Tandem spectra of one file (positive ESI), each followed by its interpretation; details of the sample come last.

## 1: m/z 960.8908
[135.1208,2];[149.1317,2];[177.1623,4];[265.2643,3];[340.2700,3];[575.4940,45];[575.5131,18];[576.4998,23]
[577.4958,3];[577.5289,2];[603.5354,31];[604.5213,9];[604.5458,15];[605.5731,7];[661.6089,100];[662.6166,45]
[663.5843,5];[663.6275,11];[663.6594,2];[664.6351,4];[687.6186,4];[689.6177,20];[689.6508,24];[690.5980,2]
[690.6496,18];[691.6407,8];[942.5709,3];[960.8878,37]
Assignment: The ion is C61H118NO6+. Class: Glycerolipids. (p = 1.00). Eluted at 635 s. CE 20.
Fragment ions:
  960.8878 C61H118NO6+ precursor
  663.6275 C43H83O4+
  661.6089 C43H81O4+
  604.5458 C39H72O4+•
  603.5354 C39H71O4+
  576.4998 C36H66NO4+
  575.4940 C36H65NO4+•

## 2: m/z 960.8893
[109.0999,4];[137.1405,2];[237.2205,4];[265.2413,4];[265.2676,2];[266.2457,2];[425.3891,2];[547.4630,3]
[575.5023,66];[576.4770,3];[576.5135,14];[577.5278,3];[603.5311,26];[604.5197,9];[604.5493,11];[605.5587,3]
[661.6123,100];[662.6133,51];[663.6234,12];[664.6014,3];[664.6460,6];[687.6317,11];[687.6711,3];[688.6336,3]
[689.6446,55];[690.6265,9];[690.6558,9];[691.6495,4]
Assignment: triacylglycerol; TG 58:2; C61H114O6; [M+NH4]+. Eluted at 636 s. CE 20.
Fragment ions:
  689.6446 C45H85O4+
  687.6317 C45H83O4+
  661.6123 C43H81O4+
  604.5493 C35H74NO6+
  603.5311 C39H71O4+
  576.5135 C37H68O4+•
  575.5023 C37H67O4+
  237.2205 C16H29O+

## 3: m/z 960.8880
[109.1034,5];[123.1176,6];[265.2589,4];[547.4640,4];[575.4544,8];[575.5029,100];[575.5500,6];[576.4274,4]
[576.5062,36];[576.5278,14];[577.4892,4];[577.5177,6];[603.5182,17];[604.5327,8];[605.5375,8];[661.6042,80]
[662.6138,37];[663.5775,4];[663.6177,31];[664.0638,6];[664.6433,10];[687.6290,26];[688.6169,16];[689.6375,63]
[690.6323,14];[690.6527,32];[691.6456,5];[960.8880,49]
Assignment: The ion is C61H118NO6+. (p = 1.00). Eluted at 637 s. CE 20.
Fragment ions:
  960.8880 C61H118NO6+ precursor
  687.6290 C45H83O4+
  661.6042 C42H79NO4+•
  604.5327 C38H70NO4+
  603.5182 C38H69NO4+•
  577.5177 C37H69O4+
  575.5029 C37H67O4+
  123.1176 C9H15+

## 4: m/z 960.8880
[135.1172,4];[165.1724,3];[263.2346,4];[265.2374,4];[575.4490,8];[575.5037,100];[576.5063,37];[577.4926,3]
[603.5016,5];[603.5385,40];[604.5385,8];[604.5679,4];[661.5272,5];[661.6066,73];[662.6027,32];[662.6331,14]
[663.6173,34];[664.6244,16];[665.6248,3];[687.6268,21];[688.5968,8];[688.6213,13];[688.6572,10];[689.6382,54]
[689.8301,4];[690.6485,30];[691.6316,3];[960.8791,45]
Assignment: The ion is C61H118NO6+. Class: Glycerolipids. (p = 1.00). Eluted at 637 s. CE 20.
Fragment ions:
  688.6572 C45H86NO3+
  688.6213 C44H82NO4+
  687.6268 C45H83O4+
  664.6244 C42H82NO4+
  604.5679 C39H74NO3+
  603.5385 C39H71O4+
  575.5037 C37H67O4+

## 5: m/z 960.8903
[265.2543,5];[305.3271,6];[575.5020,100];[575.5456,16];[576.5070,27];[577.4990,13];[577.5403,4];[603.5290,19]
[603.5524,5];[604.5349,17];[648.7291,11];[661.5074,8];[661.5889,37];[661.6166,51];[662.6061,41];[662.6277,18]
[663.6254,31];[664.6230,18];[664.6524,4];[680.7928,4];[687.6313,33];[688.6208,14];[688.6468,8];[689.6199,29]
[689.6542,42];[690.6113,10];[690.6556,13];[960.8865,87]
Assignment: Formula only (level 4): ion C61H118NO6+; adduct uncertain. Eluted at 638 s. CE 20.
Fragment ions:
  960.8865 C61H118NO6+ precursor
  690.6113 C44H82O5+•
  688.6468 C41H86NO6+
  688.6208 C44H82NO4+
  687.6313 C45H83O4+
  664.6230 C42H82NO4+
  663.6254 C43H83O4+
  662.6061 C42H80NO4+
  661.6166 C43H81O4+
  603.5524 C36H75O6+
  575.5020 C37H67O4+
  265.2543 C18H33O+

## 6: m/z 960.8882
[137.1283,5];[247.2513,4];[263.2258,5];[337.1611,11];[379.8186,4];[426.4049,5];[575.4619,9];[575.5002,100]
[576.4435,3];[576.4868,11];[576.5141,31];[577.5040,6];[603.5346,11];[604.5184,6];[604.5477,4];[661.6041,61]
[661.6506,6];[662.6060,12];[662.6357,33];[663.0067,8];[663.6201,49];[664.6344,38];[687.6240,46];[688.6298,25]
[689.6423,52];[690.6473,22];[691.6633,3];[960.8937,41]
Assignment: The ion is C61H118NO6+. (p = 1.00). Eluted at 638 s. CE 20.
Fragment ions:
  960.8937 C61H118NO6+ precursor
  689.6423 C45H85O4+
  661.6506 C44H85O3+
  661.6041 C42H79NO4+•
  603.5346 C39H71O4+
  576.5141 C37H68O4+•
  575.5002 C37H67O4+

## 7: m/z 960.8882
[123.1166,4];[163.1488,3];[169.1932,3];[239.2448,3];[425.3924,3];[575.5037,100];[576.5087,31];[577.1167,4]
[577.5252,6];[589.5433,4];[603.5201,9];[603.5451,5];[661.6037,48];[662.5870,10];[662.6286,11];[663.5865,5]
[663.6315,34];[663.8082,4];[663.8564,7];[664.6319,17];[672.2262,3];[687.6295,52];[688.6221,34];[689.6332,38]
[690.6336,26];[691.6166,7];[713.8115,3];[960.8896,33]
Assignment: The ion is C61H118NO6+. Class: Glycerolipids. (p = 0.95). Eluted at 639 s. CE 20.
Fragment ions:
  960.8896 C61H118NO6+ precursor
  689.6332 C44H83NO4+•
  688.6221 C44H82NO4+
  687.6295 C45H83O4+
  663.6315 C43H83O4+
  662.5870 C42H78O5+•
  661.6037 C42H79NO4+•
  575.5037 C37H67O4+

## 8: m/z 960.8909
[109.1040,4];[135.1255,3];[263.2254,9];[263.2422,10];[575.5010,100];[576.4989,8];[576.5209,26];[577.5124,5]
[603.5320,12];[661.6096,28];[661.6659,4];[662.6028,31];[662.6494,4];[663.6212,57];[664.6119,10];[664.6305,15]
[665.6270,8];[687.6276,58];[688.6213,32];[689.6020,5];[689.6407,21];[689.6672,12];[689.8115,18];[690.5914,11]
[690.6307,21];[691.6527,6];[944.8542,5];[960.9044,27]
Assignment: The ion is C61H118NO6+. (p = 1.00). Eluted at 639 s. CE 20.
Fragment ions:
  960.9044 C61H118NO6+ precursor
  689.6407 C45H85O4+
  688.6213 C44H82NO4+
  687.6276 C45H83O4+
  661.6096 C43H81O4+
  603.5320 C39H71O4+
  576.5209 C33H70NO6+
  576.4989 C36H66NO4+
  575.5010 C37H67O4+

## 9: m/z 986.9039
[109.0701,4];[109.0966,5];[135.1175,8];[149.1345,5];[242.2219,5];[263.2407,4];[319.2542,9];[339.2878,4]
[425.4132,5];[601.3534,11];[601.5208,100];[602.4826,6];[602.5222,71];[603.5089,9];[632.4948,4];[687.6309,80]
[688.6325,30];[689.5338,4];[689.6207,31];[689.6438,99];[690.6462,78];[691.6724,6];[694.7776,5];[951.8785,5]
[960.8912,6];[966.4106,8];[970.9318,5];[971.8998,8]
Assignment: Lipid: TG 60:3 (C63H116O6, [M+NH4]+). Eluted at 640 s. CE 20.
Fragment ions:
  960.8912 C61H118NO6+ (loss of C2H2)
  951.8785 C63H115O5+ (loss of H2O + NH3)
  689.6438 C45H85O4+
  687.6309 C45H83O4+
  601.5208 C39H69O4+
  425.4132 C31H53+
  339.2878 C21H39O3+
  135.1175 C10H15+

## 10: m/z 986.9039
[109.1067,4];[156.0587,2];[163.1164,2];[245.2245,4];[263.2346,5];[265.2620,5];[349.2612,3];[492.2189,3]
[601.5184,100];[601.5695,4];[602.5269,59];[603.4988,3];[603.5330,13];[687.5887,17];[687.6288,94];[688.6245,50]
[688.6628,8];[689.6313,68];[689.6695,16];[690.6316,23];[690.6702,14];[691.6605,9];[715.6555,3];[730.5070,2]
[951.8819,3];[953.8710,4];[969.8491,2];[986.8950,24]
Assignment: The ion is C63H120NO6+. Class: Glycerolipids. (p = 1.00). Eluted at 640 s. CE 20.
Fragment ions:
  691.6605 C45H87O4+
  689.6313 C44H83NO4+•
  688.6628 C45H86NO3+
  688.6245 C44H82NO4+
  687.6288 C45H83O4+
  687.5887 C44H79O5+
  602.5269 C39H70O4+•
  601.5184 C39H69O4+

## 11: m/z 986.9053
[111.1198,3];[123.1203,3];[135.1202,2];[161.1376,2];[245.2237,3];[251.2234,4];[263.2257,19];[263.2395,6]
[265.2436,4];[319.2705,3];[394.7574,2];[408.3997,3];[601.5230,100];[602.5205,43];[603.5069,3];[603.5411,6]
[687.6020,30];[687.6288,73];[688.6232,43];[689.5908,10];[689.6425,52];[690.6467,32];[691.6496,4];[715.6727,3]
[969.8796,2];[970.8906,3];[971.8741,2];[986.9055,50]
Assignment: The ion is C63H120NO6+. Class: Glycerolipids. (p = 1.00). Eluted at 641 s. CE 20.
Fragment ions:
  986.9055 C63H120NO6+ precursor
  689.6425 C45H85O4+
  688.6232 C44H82NO4+
  687.6288 C45H83O4+
  601.5230 C39H69O4+
  263.2257 C17H29NO+•

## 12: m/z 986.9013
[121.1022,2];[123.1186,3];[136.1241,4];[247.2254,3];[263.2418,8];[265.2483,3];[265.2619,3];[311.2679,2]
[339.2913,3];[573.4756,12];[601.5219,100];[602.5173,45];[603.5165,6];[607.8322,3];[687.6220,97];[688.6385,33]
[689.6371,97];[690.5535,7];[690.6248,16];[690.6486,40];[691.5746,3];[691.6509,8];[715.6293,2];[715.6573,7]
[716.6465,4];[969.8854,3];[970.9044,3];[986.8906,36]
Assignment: The ion is C63H120NO6+. Class: Glycerolipids. (p = 1.00). Eluted at 642 s. CE 20.
Fragment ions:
  715.6573 C47H87O4+
  688.6385 C45H84O4+•
  602.5173 C38H68NO4+
  601.5219 C39H69O4+
  573.4756 C36H63NO4+•

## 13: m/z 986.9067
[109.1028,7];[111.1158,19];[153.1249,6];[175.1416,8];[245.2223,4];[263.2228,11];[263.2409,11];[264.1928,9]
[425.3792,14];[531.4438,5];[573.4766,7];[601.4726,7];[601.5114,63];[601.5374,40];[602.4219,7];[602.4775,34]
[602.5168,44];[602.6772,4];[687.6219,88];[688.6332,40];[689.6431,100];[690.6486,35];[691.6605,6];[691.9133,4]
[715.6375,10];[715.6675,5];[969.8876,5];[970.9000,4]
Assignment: The ion is C63H120NO6+. Class: Glycerolipids. (p = 1.00). Eluted at 643 s. CE 20.
Fragment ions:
  969.8876 C63H117O6+ (loss of NH3)
  691.6605 C45H87O4+
  689.6431 C45H85O4+
  688.6332 C45H84O4+•
  602.5168 C38H68NO4+
  601.5374 C36H73O6+
  425.3792 C30H49O+
  263.2228 C14H31O4+
  111.1158 C8H15+

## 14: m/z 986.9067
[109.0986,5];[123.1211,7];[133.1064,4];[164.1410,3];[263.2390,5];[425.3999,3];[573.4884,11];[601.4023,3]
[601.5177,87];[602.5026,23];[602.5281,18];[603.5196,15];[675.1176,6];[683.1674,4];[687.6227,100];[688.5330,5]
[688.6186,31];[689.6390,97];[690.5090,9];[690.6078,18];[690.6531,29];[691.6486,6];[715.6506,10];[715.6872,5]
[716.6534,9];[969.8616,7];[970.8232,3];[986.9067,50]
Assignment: [M+NH4]+ of TG 60:3, C63H116O6 (rule-based lipid annotation). Eluted at 643 s. CE 20.
Fragment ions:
  986.9067 C63H120NO6+ precursor
  716.6534 C46H86NO4+
  603.5196 C38H69NO4+•
  602.5281 C39H70O4+•
  601.5177 C39H69O4+
  573.4884 C37H65O4+

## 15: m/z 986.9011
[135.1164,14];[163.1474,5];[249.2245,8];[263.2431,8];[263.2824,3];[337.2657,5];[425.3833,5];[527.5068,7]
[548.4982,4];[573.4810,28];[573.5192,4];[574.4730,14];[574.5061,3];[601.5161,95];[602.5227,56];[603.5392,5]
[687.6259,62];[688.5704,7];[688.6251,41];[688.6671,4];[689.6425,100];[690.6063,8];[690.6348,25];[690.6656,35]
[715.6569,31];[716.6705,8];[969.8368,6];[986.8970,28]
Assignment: The ion is C63H120NO6+. Class: Glycerolipids. (p = 1.00). Eluted at 643 s. CE 20.
Fragment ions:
  715.6569 C47H87O4+
  690.6063 C43H80NO5+
  689.6425 C45H85O4+
  688.6251 C44H82NO4+
  687.6259 C45H83O4+
  601.5161 C39H69O4+
  163.1474 C12H19+
  135.1164 C10H15+

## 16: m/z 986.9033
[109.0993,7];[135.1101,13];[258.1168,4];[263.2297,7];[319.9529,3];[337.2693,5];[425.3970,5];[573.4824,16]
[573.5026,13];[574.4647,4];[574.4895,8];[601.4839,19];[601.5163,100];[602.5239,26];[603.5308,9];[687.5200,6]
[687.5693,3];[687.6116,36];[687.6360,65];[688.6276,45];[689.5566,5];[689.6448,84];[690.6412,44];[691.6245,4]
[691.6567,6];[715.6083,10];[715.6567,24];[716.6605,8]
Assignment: The ion is C63H120NO6+. Class: Glycerolipids. (p = 1.00). Eluted at 644 s. CE 20.
Fragment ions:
  715.6567 C47H87O4+
  715.6083 C45H81NO5+•
  691.6567 C45H87O4+
  691.6245 C44H83O5+
  690.6412 C44H84NO4+
  689.6448 C45H85O4+
  688.6276 C44H82NO4+
  603.5308 C39H71O4+
  602.5239 C39H70O4+•
  601.5163 C39H69O4+
  425.3970 C27H53O3+

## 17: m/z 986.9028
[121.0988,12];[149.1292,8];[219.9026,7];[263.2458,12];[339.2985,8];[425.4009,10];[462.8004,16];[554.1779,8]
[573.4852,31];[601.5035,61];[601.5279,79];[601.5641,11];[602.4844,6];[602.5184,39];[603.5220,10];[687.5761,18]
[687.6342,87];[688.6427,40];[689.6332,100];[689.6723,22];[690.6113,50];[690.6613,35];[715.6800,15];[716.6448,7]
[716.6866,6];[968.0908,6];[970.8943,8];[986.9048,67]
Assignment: The ion is C63H120NO6+. Class: Glycerolipids. (p = 0.95). Eluted at 645 s. CE 20.
Fragment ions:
  986.9048 C63H120NO6+ precursor
  715.6800 C44H91O6+
  690.6113 C44H82O5+•
  689.6332 C44H83NO4+•
  688.6427 C41H86NO6+
  687.5761 C43H77NO5+•
  601.5035 C38H67NO4+•
  573.4852 C37H65O4+
  425.4009 C27H53O3+

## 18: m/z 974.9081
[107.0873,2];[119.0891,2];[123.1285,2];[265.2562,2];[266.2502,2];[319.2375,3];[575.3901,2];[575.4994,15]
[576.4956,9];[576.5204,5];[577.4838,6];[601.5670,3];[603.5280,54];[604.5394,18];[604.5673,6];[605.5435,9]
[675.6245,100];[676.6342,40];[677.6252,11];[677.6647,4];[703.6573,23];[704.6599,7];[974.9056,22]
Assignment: [M+NH4]+ of TG 59:2, C62H116O6 (rule-based lipid annotation). Eluted at 648 s. CE 20.
Fragment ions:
  974.9056 C62H120NO6+ precursor
  703.6573 C46H87O4+
  675.6245 C44H83O4+
  604.5673 C39H74NO3+
  604.5394 C39H72O4+•
  577.4838 C36H65O5+
  576.5204 C33H70NO6+
  576.4956 C36H66NO4+

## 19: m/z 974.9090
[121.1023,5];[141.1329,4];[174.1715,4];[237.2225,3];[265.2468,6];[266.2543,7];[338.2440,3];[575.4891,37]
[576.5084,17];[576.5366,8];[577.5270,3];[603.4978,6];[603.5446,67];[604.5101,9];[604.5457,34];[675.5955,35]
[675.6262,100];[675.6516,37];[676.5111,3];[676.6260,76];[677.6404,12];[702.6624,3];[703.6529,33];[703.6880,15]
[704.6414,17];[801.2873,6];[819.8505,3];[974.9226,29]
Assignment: The ion is C62H120NO6+. Class: Glycerolipids. (p = 0.97). Eluted at 649 s. CE 20.
Fragment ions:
  974.9226 C62H120NO6+ precursor
  677.6404 C44H85O4+
  676.6260 C43H82NO4+
  675.6262 C44H83O4+
  675.5955 C43H79O5+
  604.5457 C39H72O4+•
  576.5366 C37H70NO3+
  576.5084 C37H68O4+•
  575.4891 C36H65NO4+•

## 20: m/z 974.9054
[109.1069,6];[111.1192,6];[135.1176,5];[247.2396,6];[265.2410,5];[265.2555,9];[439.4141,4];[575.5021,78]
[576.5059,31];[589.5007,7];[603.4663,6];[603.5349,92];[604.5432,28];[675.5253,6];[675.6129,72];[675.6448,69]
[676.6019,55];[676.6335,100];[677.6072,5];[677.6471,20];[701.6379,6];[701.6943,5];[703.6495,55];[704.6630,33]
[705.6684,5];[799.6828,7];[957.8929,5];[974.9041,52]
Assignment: The ion is C62H120NO6+. Class: Glycerolipids. (p = 0.96). Eluted at 649 s. CE 20.
Fragment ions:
  974.9041 C62H120NO6+ precursor
  703.6495 C45H85NO4+•
  677.6471 C44H85O4+
  676.6019 C43H80O5+•
  675.6129 C43H81NO4+•
  604.5432 C39H72O4+•
  603.5349 C39H71O4+
  575.5021 C37H67O4+
  439.4141 C28H55O3+
  135.1176 C10H15+

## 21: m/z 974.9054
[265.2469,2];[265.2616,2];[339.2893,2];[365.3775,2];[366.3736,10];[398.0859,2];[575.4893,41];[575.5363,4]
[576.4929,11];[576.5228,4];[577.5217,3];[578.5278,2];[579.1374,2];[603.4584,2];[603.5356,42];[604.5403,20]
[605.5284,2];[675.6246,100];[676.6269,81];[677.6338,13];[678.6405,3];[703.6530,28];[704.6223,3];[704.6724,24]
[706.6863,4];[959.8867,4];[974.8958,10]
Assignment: The ion is C62H120NO6+. Class: Glycerolipids. (p = 1.00). Eluted at 650 s. CE 20.
Fragment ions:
  676.6269 C43H82NO4+
  675.6246 C44H83O4+
  603.5356 C39H71O4+
  576.5228 C33H70NO6+
  575.5363 C38H71O3+
  575.4893 C36H65NO4+•
  366.3736 C24H48NO+

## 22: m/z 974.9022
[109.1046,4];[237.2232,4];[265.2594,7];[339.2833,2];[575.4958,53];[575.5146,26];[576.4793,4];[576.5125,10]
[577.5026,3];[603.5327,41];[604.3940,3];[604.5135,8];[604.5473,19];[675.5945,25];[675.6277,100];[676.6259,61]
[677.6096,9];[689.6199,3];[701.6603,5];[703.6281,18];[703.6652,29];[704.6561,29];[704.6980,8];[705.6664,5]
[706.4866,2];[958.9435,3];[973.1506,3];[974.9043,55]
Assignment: The ion is C62H120NO6+. Class: Glycerolipids. (p = 0.99). Eluted at 651 s. CE 20.
Fragment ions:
  974.9043 C62H120NO6+ precursor
  704.6561 C45H86NO4+
  703.6281 C45H83O5+
  677.6096 C43H81O5+
  676.6259 C43H82NO4+
  675.6277 C44H83O4+
  675.5945 C43H79O5+
  604.5473 C35H74NO6+
  603.5327 C39H71O4+
  576.5125 C37H68O4+•

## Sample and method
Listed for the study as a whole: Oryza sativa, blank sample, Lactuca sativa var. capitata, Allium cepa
MS platform: Waters Xevo G2 Q-Tof
Sample: organism: Persea americana; tissue: pericarp
Project: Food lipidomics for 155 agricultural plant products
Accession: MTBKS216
